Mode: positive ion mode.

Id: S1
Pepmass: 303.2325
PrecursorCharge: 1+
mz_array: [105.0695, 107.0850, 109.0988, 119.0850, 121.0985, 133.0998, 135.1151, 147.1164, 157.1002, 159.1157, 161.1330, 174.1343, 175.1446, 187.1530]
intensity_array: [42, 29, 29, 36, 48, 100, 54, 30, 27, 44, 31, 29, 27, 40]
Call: Ion formula C20H31O2+; adduct and structure open. Elutes at 449 s.
Fragment ions: 161.1330: C12H17+ | 159.1157: C12H15+ | 157.1002: C12H13+ | 147.1164: C11H15+ | 135.1151: C10H15+ | 133.0998: C10H13+ | 119.0850: C9H11+ | 107.0850: C8H11+ | 105.0695: C8H9+

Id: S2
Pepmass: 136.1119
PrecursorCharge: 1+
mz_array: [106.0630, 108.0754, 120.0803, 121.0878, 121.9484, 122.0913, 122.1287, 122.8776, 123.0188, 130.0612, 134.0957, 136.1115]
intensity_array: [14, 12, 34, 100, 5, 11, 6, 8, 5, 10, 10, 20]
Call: Ion formula C9H14N+; adduct and structure open. Elutes at 479 s.
Fragment ions: 136.1115: C9H14N+ (precursor) | 120.0803: C8H10N+ loss of CH4 | 106.0630: C7H8N+ loss of C2H6

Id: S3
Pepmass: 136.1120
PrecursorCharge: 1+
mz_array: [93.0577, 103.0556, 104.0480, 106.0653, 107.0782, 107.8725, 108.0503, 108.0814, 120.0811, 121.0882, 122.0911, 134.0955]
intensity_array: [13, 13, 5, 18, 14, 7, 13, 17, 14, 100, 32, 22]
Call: Ion formula C9H14N+; adduct and structure open. Elutes at 444 s.
Fragment ions: 120.0811: C8H10N+ loss of CH4 | 108.0814: C7H10N+ loss of C2H4 | 106.0653: C7H8N+ loss of C2H6

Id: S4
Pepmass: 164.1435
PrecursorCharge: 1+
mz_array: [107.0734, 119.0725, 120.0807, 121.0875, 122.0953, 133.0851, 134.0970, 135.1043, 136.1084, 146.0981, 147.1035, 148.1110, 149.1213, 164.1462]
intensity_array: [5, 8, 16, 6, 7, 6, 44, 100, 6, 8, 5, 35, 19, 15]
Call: Likely formula C11H17N ([M+H]+, ion C11H18N+). Elutes at 726 s.
Fragment ions: 148.1110: C10H14N+ loss of CH4 | 134.0970: C9H12N+ loss of C2H6 | 122.0953: C8H12N+ loss of C3H6 | 120.0807: C8H10N+ loss of C3H8

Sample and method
Study organism: Scleractinia
Acquired on: maXis
Preparation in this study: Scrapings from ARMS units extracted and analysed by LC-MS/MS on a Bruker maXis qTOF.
Setting: coral reef with pH gradient, Papua New Guinea
Material: ARMS unit scrapings
Method: maXis qTOF LC-MS
Study: Papua New Guinea pH gradient ARMS
Tags: marine, coral, ARMS
